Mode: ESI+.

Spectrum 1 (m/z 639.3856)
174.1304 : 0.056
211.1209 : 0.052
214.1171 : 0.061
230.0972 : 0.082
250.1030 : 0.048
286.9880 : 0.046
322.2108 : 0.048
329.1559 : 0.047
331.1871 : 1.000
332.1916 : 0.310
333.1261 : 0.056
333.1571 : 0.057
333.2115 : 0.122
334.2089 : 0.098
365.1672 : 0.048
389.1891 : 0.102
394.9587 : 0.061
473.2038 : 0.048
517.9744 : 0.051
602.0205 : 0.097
Composition C36H56NaO8+; not identified further. Likely class: Carboxylic acids and derivatives. Elutes at 5.8 min.
Fragment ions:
- m/z 329.1559 C23H21O2+
- m/z 331.1871 C18H28NaO4+
- m/z 333.1571 C15H25O8+

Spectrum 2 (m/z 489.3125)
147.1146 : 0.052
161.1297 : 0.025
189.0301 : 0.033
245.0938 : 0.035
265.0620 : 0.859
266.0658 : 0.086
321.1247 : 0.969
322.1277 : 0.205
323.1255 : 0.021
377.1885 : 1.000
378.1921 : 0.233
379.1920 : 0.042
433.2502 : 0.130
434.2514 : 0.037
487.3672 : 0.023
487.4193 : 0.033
Likely formula C29H45O4P ([M+H]+, ion C29H46O4P+). Likely class: Organic phosphoric acids and derivatives. Elutes at 8.5 min.
Possible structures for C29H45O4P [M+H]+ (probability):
- 0.30 bis(2,4-ditert-butylphenyl) methyl phosphate, COP(=O)(Oc1ccc(C(C)(C)C)cc1C(C)(C)C)Oc1ccc(C(C)(C)C)cc1C(C)(C)C
- 0.08 Cc1cc(C(C)(C)C)c(OP(=O)(O)Oc2ccc(C(C)(C)C)cc2C(C)(C)C)c(C(C)(C)C)c1 (in silico)
- 0.62 none of these
Fragment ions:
- m/z 265.0620 C13H14O4P+
- m/z 321.1247 C17H22O4P+
- m/z 377.1885 C21H30O4P+
- m/z 433.2502 C25H38O4P+ loss of C4H8

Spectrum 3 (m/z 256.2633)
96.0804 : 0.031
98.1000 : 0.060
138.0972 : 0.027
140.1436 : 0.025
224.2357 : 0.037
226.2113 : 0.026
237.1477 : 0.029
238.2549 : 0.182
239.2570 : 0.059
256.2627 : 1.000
Composition C16H34NO+; not identified further. Elutes at 8.0 min.
Fragment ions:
- m/z 96.0804 C6H10N+
- m/z 140.1436 C9H18N+
- m/z 238.2549 C16H32N+ loss of H2O
- m/z 256.2627 C16H34NO+ precursor

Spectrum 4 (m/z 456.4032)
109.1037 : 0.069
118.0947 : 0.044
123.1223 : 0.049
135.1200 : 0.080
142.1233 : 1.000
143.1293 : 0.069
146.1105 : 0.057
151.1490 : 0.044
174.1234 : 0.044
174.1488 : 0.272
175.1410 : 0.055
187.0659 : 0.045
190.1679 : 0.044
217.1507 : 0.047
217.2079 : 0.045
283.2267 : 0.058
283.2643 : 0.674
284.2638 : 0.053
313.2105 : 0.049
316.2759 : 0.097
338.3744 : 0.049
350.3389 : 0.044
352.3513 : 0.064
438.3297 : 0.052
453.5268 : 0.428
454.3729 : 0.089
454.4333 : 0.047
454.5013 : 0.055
Composition C27H54NO4+; not identified further. Elutes at 8.7 min.
Fragment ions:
- m/z 142.1233 C8H16NO+
- m/z 151.1490 C11H19+
- m/z 174.1488 C9H20NO2+
- m/z 283.2267 C17H31O3+
- m/z 283.2643 C18H35O2+

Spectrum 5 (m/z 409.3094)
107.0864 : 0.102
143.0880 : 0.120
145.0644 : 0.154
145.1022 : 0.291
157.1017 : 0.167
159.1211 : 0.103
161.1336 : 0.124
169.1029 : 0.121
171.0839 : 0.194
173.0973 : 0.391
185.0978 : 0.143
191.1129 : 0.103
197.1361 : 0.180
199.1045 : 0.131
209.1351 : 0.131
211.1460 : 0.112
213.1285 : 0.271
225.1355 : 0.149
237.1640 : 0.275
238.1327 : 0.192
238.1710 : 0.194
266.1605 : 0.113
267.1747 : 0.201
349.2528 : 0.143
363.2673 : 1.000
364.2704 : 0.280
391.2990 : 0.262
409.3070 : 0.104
Ion formula probably C28H41O2+. Likely class: Steroids and steroid derivatives. Elutes at 7.1 min.
Fragment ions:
- m/z 107.0864 C8H11+
- m/z 145.0644 C10H9O+
- m/z 145.1022 C11H13+
- m/z 157.1017 C12H13+
- m/z 161.1336 C12H17+
- m/z 169.1029 C13H13+
- m/z 173.0973 C12H13O+
- m/z 185.0978 C13H13O+
- m/z 213.1285 C15H17O+
- m/z 237.1640 C18H21+
- m/z 238.1710 C18H22+•
- m/z 267.1747 C19H23O+
- m/z 349.2528 C25H33O+ loss of C3H8O
- m/z 363.2673 C26H35O+ loss of C2H6O
- m/z 391.2990 C28H39O+ loss of H2O
- m/z 409.3070 C28H41O2+ precursor

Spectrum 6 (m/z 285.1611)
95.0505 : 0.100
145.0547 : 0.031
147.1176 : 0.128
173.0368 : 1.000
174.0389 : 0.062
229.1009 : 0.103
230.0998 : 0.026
Likely formula C15H25O3P ([M+H]+, ion C15H26O3P+). Likely class: Benzene and substituted derivatives. Elutes at 6.1 min.
Fragment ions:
- m/z 147.1176 C11H15+
- m/z 173.0368 C7H10O3P+
- m/z 229.1009 C11H18O3P+ loss of C4H8

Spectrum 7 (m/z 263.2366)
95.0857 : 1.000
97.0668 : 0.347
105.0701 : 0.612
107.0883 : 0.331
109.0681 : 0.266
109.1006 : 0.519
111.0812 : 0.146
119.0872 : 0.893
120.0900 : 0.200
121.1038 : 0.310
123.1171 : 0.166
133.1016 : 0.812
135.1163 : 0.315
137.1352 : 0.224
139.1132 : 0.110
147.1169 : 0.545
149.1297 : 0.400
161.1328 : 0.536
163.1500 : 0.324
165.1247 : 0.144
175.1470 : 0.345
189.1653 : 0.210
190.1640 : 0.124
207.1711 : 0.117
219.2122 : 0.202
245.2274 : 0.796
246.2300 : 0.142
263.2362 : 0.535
Composition C18H31O+; not identified further. Likely class: Fatty Acyls. Elutes at 7.4 min.
Fragment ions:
- m/z 95.0857 C7H11+
- m/z 105.0701 C8H9+
- m/z 109.1006 C8H13+
- m/z 111.0812 C7H11O+
- m/z 123.1171 C9H15+
- m/z 133.1016 C10H13+
- m/z 135.1163 C10H15+
- m/z 139.1132 C9H15O+
- m/z 147.1169 C11H15+
- m/z 161.1328 C12H17+
- m/z 189.1653 C14H21+ loss of C4H10O
- m/z 219.2122 C16H27+ loss of C2H4O
- m/z 245.2274 C18H29+ loss of H2O
- m/z 263.2362 C18H31O+ precursor

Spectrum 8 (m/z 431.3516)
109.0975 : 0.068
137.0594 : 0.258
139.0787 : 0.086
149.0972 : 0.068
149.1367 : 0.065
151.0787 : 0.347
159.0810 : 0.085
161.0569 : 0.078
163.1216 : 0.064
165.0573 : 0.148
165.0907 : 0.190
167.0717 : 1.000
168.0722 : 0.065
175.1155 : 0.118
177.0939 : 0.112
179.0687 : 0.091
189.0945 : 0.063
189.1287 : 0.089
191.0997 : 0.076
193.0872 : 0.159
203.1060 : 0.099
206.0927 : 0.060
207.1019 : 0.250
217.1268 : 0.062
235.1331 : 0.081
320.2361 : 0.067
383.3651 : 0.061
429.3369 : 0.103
Composition C28H47O3+; not identified further. Elutes at 9.2 min.
Fragment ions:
- m/z 137.0594 C8H9O2+
- m/z 149.0972 C10H13O+
- m/z 159.0810 C11H11O+
- m/z 165.0907 C10H13O2+
- m/z 167.0717 C9H11O3+
- m/z 189.1287 C13H17O+
- m/z 193.0872 C11H13O3+
- m/z 203.1060 C13H15O2+
- m/z 207.1019 C12H15O3+
- m/z 235.1331 C14H19O3+

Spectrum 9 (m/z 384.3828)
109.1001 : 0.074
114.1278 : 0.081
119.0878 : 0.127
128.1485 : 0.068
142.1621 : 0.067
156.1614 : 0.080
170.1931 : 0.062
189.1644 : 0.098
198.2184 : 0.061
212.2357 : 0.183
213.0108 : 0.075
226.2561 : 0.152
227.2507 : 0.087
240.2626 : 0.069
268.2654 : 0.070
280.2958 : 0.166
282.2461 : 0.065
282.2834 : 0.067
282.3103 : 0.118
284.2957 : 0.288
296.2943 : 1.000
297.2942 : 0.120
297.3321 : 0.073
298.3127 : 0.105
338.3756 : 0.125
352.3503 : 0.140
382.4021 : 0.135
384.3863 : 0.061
Composition C24H50NO2+; not identified further. Elutes at 9.0 min.
Fragment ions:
- m/z 114.1278 C7H16N+
- m/z 189.1644 C14H21+
- m/z 268.2654 C17H34NO+
- m/z 284.2957 C18H38NO+
- m/z 296.2943 C19H38NO+ loss of C5H12O
- m/z 298.3127 C19H40NO+ loss of C5H10O
- m/z 384.3863 C24H50NO2+ precursor

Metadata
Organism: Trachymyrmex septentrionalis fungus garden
Mass spectrometer: maXis
Method: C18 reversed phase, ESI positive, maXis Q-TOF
Extract: dichloromethane:methanol 2:1
Material: fungus garden
Project: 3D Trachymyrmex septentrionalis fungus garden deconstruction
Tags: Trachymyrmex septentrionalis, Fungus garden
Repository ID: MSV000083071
